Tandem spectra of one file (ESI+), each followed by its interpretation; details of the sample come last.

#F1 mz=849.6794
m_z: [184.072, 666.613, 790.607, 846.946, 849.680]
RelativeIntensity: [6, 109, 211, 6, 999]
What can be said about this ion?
Lipid SM 43:2;O2 (C48H95N2O6P, [M+Na]+); chains and positions are not fixed. RT = 8.3 min.
Peak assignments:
849.680 = precursor
790.607 = C45H86NNaO6P+ (loss of C3H9N)

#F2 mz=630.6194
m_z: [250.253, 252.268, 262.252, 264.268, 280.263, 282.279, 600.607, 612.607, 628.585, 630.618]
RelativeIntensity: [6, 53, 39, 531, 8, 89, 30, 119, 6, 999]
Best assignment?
The ion is C42H80NO2+. Likely class: Sphingolipids. RT = 8.5 min.
Peak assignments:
630.618 = precursor
612.607 = C42H78NO+ (loss of H2O)
600.607 = C41H78NO+ (loss of CH2O)
282.279 = C18H36NO+
264.268 = C18H34N+
262.252 = C18H32N+
252.268 = C17H34N+

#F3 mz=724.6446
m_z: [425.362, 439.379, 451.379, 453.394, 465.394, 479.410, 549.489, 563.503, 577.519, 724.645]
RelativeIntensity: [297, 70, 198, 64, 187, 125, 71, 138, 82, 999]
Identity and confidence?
triacylglycerol; TG 41:1; C44H82O6; [M+NH4]+. Only the total of carbons and double bonds is known. RT = 9.4 min.
Peak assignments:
724.645 = precursor
577.519 = C37H69O4+ (loss of C7H17NO2)
563.503 = C36H67O4+ (loss of C8H19NO2)
549.489 = C35H65O4+ (loss of C9H21NO2)
479.410 = C30H55O4+
465.394 = C29H53O4+
453.394 = C28H53O4+
451.379 = C28H51O4+
439.379 = C27H51O4+
425.362 = C26H49O4+

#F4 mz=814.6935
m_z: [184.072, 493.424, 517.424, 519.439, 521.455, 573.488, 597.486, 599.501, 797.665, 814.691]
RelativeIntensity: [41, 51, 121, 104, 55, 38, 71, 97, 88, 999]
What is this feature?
triacylglycerol; TG 48:5; C51H88O6; [M+NH4]+. RT = 9.5 min.
Peak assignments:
814.691 = precursor
797.665 = C51H89O6+ (loss of NH3)
599.501 = C39H67O4+
597.486 = C39H65O4+
573.488 = C37H65O4+
521.455 = C33H61O4+
519.439 = C33H59O4+
517.424 = C33H57O4+
493.424 = C31H57O4+

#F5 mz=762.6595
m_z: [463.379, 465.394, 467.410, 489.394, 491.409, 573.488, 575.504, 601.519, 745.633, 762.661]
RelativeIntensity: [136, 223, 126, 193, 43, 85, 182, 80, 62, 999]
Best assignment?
Level 3: TG 44:3 | C47H84O6 | [M+NH4]+. RT = 9.4 min.
Peak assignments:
762.661 = precursor
745.633 = C47H85O6+ (loss of NH3)
601.519 = C39H69O4+ (loss of C8H19NO2)
575.504 = C37H67O4+ (loss of C10H21NO2)
573.488 = C37H65O4+ (loss of C10H23NO2)
491.409 = C31H55O4+
489.394 = C31H53O4+
467.410 = C29H55O4+
465.394 = C29H53O4+
463.379 = C29H51O4+

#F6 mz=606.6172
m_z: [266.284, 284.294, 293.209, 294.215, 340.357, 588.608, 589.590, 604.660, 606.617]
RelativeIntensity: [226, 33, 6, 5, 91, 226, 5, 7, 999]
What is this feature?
The ion is C40H80NO2+. Likely class: Sphingolipids. RT = 8.6 min.
Peak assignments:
606.617 = precursor
588.608 = C40H78NO+ (loss of H2O)
340.357 = C22H46NO+
284.294 = C18H38NO+
266.284 = C18H36N+

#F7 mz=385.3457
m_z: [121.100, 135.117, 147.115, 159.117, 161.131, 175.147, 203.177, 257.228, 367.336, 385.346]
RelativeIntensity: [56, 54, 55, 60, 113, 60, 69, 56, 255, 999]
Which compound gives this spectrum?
The ion is C27H45O+. RT = 8.9 min.
Peak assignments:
385.346 = precursor
367.336 = C27H43+ (loss of H2O)
257.228 = C19H29+ (loss of C8H16O)
175.147 = C13H19+
161.131 = C12H17+
159.117 = C12H15+
135.117 = C10H15+
121.100 = C9H13+
Possible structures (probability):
CC(CO)CCCC(C)C1CCC2C3=CC=C4CCCCC4(C)C3CCC21C as [M+H]+: 24%
CC(C)C(=O)CCC(C)C1CCC2C3CCC4CC=CCC4(C)C3CCC12C as [M+H]+: 13%
26-hydroxycholesterol, CC(CO)CCCC(C)C1CCC2C3CC=C4CC(O)CCC4(C)C3CCC12C as [M+H-H2O]+: 8%
other: 55%

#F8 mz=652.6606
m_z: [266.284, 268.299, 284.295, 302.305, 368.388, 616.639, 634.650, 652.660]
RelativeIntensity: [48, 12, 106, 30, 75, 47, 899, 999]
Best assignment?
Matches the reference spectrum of Cer 42:0;O2: C42H85NO3, ion [M+H]+. RT = 9.1 min.
Peak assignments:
652.660 = precursor
634.650 = C42H84NO2+ (loss of H2O)
616.639 = C42H82NO+ (loss of 2 H2O)
368.388 = C24H50NO+
302.305 = C18H40NO2+
284.295 = C18H38NO+
268.299 = C18H38N+
266.284 = C18H36N+

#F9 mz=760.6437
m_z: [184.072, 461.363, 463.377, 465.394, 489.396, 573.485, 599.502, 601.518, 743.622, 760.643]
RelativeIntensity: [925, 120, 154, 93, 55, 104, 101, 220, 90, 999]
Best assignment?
triacylglycerol; TG 44:4; C47H82O6; [M+NH4]+. RT = 9.1 min.
Peak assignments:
760.643 = precursor
743.622 = C47H83O6+ (loss of NH3)
601.518 = C39H69O4+ (loss of C8H17NO2)
599.502 = C39H67O4+ (loss of C8H19NO2)
573.485 = C37H65O4+ (loss of C10H21NO2)
489.396 = C31H53O4+
465.394 = C29H53O4+
463.377 = C29H51O4+
461.363 = C29H49O4+

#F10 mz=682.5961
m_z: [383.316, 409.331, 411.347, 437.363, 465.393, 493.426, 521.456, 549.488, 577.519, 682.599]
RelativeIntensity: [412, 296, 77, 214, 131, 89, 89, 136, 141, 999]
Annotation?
[M+NH4]+ of TG 38:1, C41H76O6 (rule-based lipid annotation). RT = 8.8 min.
Peak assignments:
682.599 = precursor
577.519 = C37H69O4+ (loss of C4H11NO2)
549.488 = C35H65O4+ (loss of C6H15NO2)
521.456 = C33H61O4+ (loss of C8H19NO2)
493.426 = C31H57O4+ (loss of C10H23NO2)
465.393 = C29H53O4+
437.363 = C27H49O4+
411.347 = C25H47O4+
409.331 = C25H45O4+
383.316 = C23H43O4+

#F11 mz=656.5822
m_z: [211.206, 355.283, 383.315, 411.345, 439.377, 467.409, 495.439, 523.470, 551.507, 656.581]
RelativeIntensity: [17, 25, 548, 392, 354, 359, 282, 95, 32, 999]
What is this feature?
Level 3: TG 36:0 | C39H74O6 | [M+NH4]+. RT = 8.7 min.
Peak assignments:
656.581 = precursor
523.470 = C33H63O4+ (loss of C6H15NO2)
495.439 = C31H59O4+ (loss of C8H19NO2)
467.409 = C29H55O4+ (loss of C10H23NO2)
439.377 = C27H51O4+
411.345 = C25H47O4+
383.315 = C23H43O4+
355.283 = C21H39O4+

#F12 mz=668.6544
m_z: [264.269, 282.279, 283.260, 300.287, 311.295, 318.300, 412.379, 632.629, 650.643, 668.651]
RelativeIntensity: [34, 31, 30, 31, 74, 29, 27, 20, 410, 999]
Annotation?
C42H86NO4+; most likely C42H85NO4 as [M+H]+. No structure assigned. RT = 8.7 min.
Peak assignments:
668.651 = precursor
650.643 = C42H84NO3+ (loss of H2O)
632.629 = C42H82NO2+ (loss of 2 H2O)
412.379 = C25H50NO3+
318.300 = C18H40NO3+
311.295 = C20H39O2+
300.287 = C18H38NO2+
282.279 = C18H36NO+
264.269 = C18H34N+

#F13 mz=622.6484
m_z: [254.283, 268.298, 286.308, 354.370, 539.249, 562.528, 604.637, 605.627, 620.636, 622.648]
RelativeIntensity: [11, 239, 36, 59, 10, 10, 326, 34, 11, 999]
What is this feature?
C41H84NO2+; most likely C41H83NO2 as [M+H]+. No structure assigned. RT = 9.2 min.
Peak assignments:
622.648 = precursor
605.627 = C41H81O2+ (loss of NH3)
604.637 = C41H82NO+ (loss of H2O)
354.370 = C23H48NO+
286.308 = C18H40NO+
268.298 = C18H38N+
Possible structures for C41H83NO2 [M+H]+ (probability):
CCCCCCCCCCCCCCCCCCCCCCC(=O)NC(C)C(O)CCCCCCCCCCCCCCC (in silico): 19%
other: 81%

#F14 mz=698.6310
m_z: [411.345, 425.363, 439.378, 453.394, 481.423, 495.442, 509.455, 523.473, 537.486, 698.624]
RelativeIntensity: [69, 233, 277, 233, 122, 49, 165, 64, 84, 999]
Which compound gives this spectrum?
Lipid: TG 39:0 (C42H80O6, [M+NH4]+). RT = 9.3 min.
Peak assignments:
698.624 = precursor
537.486 = C34H65O4+ (loss of C8H19NO2)
523.473 = C33H63O4+ (loss of C9H21NO2)
509.455 = C32H61O4+ (loss of C10H23NO2)
495.442 = C31H59O4+
481.423 = C30H57O4+
453.394 = C28H53O4+
439.378 = C27H51O4+
425.363 = C26H49O4+
411.345 = C25H47O4+

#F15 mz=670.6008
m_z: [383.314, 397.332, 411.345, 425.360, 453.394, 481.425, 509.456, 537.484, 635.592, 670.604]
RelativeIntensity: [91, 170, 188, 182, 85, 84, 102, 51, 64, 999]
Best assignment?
Lipid: TG 37:0 (C40H76O6, [M+NH4]+). RT = 8.9 min.
Peak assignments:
670.604 = precursor
537.484 = C34H65O4+ (loss of C6H15NO2)
509.456 = C32H61O4+ (loss of C8H19NO2)
481.425 = C30H57O4+ (loss of C10H23NO2)
453.394 = C28H53O4+
425.360 = C26H49O4+
411.345 = C25H47O4+
397.332 = C24H45O4+
383.314 = C23H43O4+

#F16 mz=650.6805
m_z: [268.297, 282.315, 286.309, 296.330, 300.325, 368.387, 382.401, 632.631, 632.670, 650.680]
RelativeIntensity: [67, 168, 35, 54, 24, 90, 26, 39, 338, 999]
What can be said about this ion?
C43H88NO2+; most likely C43H87NO2 as [M+H]+. No structure assigned. Likely class: Sphingolipids. RT = 9.4 min.
Peak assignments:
650.680 = precursor
632.670 = C43H86NO+ (loss of H2O)
382.401 = C25H52NO+
368.387 = C24H50NO+
300.325 = C19H42NO+
296.330 = C20H42N+
286.309 = C18H40NO+
282.315 = C19H40N+
268.297 = C18H38N+
Possible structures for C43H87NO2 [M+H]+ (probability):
CCCCCCCCCCCCCCCCCCCCCCCC(=O)NC(CC)C(O)CCCCCCCCCCCCCCC (in silico): 8%
CCCCCCCCCCCCCCCCCCCCCCCC(=O)NC(C)C(O)CCCCCCCCCCCCCCCC (in silico): 7%
other: 85%

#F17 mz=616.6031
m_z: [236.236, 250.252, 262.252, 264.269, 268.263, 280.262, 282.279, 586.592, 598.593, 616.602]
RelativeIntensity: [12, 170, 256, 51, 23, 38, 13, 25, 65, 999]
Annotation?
The ion is C41H78NO2+. Likely class: Fatty Acyls. RT = 8.3 min.
Peak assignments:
616.602 = precursor
598.593 = C41H76NO+ (loss of H2O)
586.592 = C40H76NO+ (loss of CH2O)
282.279 = C18H36NO+
280.262 = C18H34NO+
268.263 = C17H34NO+
264.269 = C18H34N+
262.252 = C18H32N+
250.252 = C17H32N+
236.236 = C16H30N+

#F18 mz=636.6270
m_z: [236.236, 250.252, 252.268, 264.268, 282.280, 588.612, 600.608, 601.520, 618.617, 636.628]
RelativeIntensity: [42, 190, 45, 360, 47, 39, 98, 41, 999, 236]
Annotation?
ceramide; Cer 41:1;O2; C41H81NO3; [M+H]+. RT = 8.8 min.
Peak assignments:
636.628 = precursor
618.617 = C41H80NO2+ (loss of H2O)
600.608 = C41H78NO+ (loss of 2 H2O)
282.280 = C18H36NO+
264.268 = C18H34N+
252.268 = C17H34N+
250.252 = C17H32N+
236.236 = C16H30N+

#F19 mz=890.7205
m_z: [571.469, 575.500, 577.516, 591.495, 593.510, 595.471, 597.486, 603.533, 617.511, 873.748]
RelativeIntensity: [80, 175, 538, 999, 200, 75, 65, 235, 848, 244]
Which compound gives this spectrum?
Tentative composition C57H96NO6+. RT = 9.5 min.
Peak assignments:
617.511 = C39H69O5+
603.533 = C39H71O4+
597.486 = C39H65O4+
595.471 = C39H63O4+
593.510 = C37H69O5+
591.495 = C37H67O5+
577.516 = C37H69O4+
575.500 = C37H67O4+
571.469 = C37H63O4+

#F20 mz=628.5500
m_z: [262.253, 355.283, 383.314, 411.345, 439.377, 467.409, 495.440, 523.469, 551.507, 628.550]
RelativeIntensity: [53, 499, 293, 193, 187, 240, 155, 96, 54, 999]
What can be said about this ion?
Level 3: TG 34:0 | C37H70O6 | [M+NH4]+. RT = 8.3 min.
Peak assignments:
628.550 = precursor
551.507 = C35H67O4+ (loss of C2H7NO2)
523.469 = C33H63O4+ (loss of C4H11NO2)
495.440 = C31H59O4+ (loss of C6H15NO2)
467.409 = C29H55O4+ (loss of C8H19NO2)
439.377 = C27H51O4+ (loss of C10H23NO2)
411.345 = C25H47O4+
383.314 = C23H43O4+
355.283 = C21H39O4+
262.253 = C18H32N+

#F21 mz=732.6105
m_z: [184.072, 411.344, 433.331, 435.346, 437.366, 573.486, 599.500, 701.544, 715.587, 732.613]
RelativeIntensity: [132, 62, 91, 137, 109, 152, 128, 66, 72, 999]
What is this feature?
Level 3: TG 42:4 | C45H78O6 | [M+NH4]+. RT = 8.7 min.
Peak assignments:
732.613 = precursor
715.587 = C45H79O6+ (loss of NH3)
599.500 = C39H67O4+ (loss of C6H15NO2)
573.486 = C37H65O4+ (loss of C8H17NO2)
435.346 = C27H47O4+
433.331 = C27H45O4+
411.344 = C25H47O4+

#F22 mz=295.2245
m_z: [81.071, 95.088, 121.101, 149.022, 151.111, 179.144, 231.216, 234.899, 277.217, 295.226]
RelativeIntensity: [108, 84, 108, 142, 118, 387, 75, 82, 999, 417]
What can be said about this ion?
The ion is C18H31O3+. RT = 9.5 min.
Peak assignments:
295.226 = precursor
277.217 = C18H29O2+ (loss of H2O)
179.144 = C12H19O+ (loss of C6H12O2)
151.111 = C10H15O+ (loss of C8H16O2)
121.101 = C9H13+ (loss of C9H18O3)
81.071 = C6H9+

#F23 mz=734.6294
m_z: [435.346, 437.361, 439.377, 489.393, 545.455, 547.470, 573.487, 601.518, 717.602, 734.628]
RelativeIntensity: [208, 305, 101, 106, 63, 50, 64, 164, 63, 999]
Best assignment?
Lipid: TG 42:3 (C45H80O6, [M+NH4]+). RT = 9.0 min.
Peak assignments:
734.628 = precursor
717.602 = C45H81O6+ (loss of NH3)
601.518 = C39H69O4+ (loss of C6H15NO2)
573.487 = C37H65O4+ (loss of C8H19NO2)
547.470 = C35H63O4+ (loss of C10H21NO2)
545.455 = C35H61O4+ (loss of C10H23NO2)
489.393 = C31H53O4+
439.377 = C27H51O4+
437.361 = C27H49O4+
435.346 = C27H47O4+

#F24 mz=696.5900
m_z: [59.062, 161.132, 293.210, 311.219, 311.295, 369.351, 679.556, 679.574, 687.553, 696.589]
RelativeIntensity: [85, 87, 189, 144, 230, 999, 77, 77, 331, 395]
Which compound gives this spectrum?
C45H78NO4+; most likely C45H74O4 as [M+NH4]+. No structure assigned. Likely class: Steroids and steroid derivatives. RT = 8.8 min.
Peak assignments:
696.589 = precursor
369.351 = C27H45+
311.295 = C20H39O2+
311.219 = C18H31O4+
293.210 = C18H29O3+
161.132 = C12H17+

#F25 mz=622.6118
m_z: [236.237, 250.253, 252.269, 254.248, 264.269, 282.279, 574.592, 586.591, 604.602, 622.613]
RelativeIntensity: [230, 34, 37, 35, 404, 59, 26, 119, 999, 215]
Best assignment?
ceramide; Cer 40:1;O2; C40H79NO3; [M+H]+. RT = 8.5 min.
Peak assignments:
622.613 = precursor
604.602 = C40H78NO2+ (loss of H2O)
586.591 = C40H76NO+ (loss of 2 H2O)
282.279 = C18H36NO+
264.269 = C18H34N+
236.237 = C16H30N+

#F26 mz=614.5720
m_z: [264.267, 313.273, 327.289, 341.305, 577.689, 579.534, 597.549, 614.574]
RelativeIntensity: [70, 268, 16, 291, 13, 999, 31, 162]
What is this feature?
Head-group and chain ions give diacylglycerol: DG 16:0_18:0, C37H72O5, [M+NH4]+. Branching and the place of the chain on the backbone are not determined. RT = 8.4 min.
Peak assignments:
614.574 = precursor
579.534 = C37H71O4+ (loss of H2O + NH3)
341.305 = C21H41O3+
313.273 = C19H37O3+
264.267 = C18H34N+

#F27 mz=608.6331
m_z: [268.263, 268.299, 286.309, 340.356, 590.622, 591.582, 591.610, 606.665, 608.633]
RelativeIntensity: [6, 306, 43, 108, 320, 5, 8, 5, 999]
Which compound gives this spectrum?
C40H82NO2+; most likely C40H81NO2 as [M+H]+. No structure assigned. RT = 8.9 min.
Peak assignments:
608.633 = precursor
590.622 = C40H80NO+ (loss of H2O)
340.356 = C22H46NO+
286.309 = C18H40NO+
268.299 = C18H38N+
Possible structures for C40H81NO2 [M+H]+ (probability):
N-[(2S,3R)-3-hydroxyoctadecan-2-yl]docosanamide, CCCCCCCCCCCCCCCCCCCCCC(=O)NC(C)C(O)CCCCCCCCCCCCCCC: 30%
CCCCCCCCCCCCCCCCCCCCCC(=O)NC(CO)CCCCCCCCCCCCCCCC (in silico): 5%
other: 65%

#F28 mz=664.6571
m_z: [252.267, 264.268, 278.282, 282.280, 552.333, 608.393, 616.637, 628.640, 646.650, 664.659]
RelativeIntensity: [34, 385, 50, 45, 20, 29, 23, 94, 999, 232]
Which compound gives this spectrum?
Fragments are those of a ceramide. Mass fits Cer 18:1;O2/25:0, C43H85NO3, as [M+H]+. RT = 9.1 min.
Peak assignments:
664.659 = precursor
646.650 = C43H84NO2+ (loss of H2O)
628.640 = C43H82NO+ (loss of 2 H2O)
282.280 = C18H36NO+
278.282 = C19H36N+
264.268 = C18H34N+

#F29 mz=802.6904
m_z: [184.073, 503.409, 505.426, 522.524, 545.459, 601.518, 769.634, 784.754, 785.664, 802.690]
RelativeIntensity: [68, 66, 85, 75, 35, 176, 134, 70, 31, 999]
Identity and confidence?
Formula only (level 4): ion C50H92NO6+; adduct uncertain. RT = 9.6 min.
Peak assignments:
802.690 = precursor
785.664 = C50H89O6+ (loss of NH3)
601.518 = C39H69O4+
545.459 = C35H61O4+
522.524 = C34H68NO2+
505.426 = C32H57O4+
503.409 = C32H55O4+

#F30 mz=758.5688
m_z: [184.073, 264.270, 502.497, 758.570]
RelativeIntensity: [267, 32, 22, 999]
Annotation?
C42H81NO8P+; most likely C42H80NO8P as [M+H]+. No structure assigned. RT = 9.6 min.
Peak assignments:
758.570 = precursor
502.497 = C34H64NO+
264.270 = C18H34N+
184.073 = C5H15NO4P+

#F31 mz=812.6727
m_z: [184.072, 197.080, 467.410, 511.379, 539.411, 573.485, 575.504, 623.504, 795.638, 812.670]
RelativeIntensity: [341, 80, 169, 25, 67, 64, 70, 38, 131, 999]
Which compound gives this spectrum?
Level 4: C51H90NO6+. RT = 9.5 min.
Peak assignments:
812.670 = precursor
623.504 = C41H67O4+ (loss of C10H23NO2)
575.504 = C37H67O4+
573.485 = C37H65O4+
539.411 = C35H55O4+
511.379 = C33H51O4+
467.410 = C29H55O4+
197.080 = C10H13O4+

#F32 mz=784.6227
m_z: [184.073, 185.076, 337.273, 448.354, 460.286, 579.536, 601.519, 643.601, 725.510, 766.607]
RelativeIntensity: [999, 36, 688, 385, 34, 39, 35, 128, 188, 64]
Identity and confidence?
The ion is C45H87NO7P+. Likely class: Glycerophospholipids. RT = 8.4 min.
Peak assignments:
766.607 = C45H85NO6P+ (loss of H2O)
643.601 = C43H79O3+ (loss of C2H8NO4P)
448.354 = C24H51NO4P+
337.273 = C21H37O3+
184.073 = C5H15NO4P+

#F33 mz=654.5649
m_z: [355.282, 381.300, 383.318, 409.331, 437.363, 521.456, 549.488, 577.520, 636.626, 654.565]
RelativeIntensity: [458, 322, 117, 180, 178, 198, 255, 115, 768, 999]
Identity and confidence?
Level 3: TG 36:1 | C39H72O6 | [M+NH4]+. RT = 8.4 min.
Peak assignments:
654.565 = precursor
577.520 = C37H69O4+ (loss of C2H7NO2)
549.488 = C35H65O4+ (loss of C4H11NO2)
521.456 = C33H61O4+ (loss of C6H15NO2)
437.363 = C27H49O4+
409.331 = C25H45O4+
381.300 = C23H41O4+
355.282 = C21H39O4+

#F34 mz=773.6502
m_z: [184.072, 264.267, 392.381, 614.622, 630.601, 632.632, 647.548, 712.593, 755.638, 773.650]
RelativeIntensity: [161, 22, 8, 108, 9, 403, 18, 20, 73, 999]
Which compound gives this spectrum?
The ion is C44H90N2O6P+. RT = 8.3 min.
Peak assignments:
773.650 = precursor
755.638 = C44H88N2O5P+ (loss of H2O)
632.632 = C42H82NO2+ (loss of C2H8NO4P)
614.622 = C42H80NO+ (loss of C2H10NO5P)
264.267 = C18H34N+
184.072 = C5H15NO4P+

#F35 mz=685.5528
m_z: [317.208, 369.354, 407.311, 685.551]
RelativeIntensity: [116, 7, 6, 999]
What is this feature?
C45H74NaO3+; most likely C45H74O3 as [M+Na]+. No structure assigned. Likely class: Steroids and steroid derivatives. Another ion of the same compound would help confirm this. RT = 9.5 min.
Peak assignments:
685.551 = precursor
317.208 = C18H30NaO3+

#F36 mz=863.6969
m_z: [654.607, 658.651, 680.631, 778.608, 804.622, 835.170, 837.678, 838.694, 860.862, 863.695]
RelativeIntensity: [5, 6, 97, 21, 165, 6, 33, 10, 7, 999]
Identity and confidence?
Lipid SM 44:2;O2 (C49H97N2O6P, [M+Na]+); chains and positions are not fixed. RT = 8.4 min.
Peak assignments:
863.695 = precursor
804.622 = C46H88NNaO6P+ (loss of C3H9N)
778.608 = C44H86NNaO6P+ (loss of C5H11N)

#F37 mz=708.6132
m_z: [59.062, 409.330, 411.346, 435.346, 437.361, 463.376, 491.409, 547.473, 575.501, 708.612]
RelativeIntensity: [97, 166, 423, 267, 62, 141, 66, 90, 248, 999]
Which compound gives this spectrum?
Level 3: TG 40:2 | C43H78O6 | [M+NH4]+. Sum composition; the individual chains are not resolved. RT = 8.9 min.
Peak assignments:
708.612 = precursor
575.501 = C37H67O4+ (loss of C6H15NO2)
547.473 = C35H63O4+ (loss of C8H19NO2)
491.409 = C31H55O4+
463.376 = C29H51O4+
437.361 = C27H49O4+
435.346 = C27H47O4+
411.346 = C25H47O4+
409.330 = C25H45O4+

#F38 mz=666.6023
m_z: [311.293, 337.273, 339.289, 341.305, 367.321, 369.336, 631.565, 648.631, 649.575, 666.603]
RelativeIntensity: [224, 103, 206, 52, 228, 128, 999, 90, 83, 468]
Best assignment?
DG 38:2, C41H76O5, [M+NH4]+; diacylglycerol by its class-specific fragments. Only the total of carbons and double bonds is known. RT = 8.6 min.
Peak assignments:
666.603 = precursor
649.575 = C41H77O5+ (loss of NH3)
631.565 = C41H75O4+ (loss of H2O + NH3)
369.336 = C23H45O3+
367.321 = C23H43O3+
341.305 = C21H41O3+
339.289 = C21H39O3+
337.273 = C21H37O3+
311.293 = C20H39O2+

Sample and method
Species: Homo sapiens
Preparation in this study: Serum lipid extraction.
Material: serum
Clinical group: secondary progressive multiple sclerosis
Method: LC-QTOF positive mode
Title: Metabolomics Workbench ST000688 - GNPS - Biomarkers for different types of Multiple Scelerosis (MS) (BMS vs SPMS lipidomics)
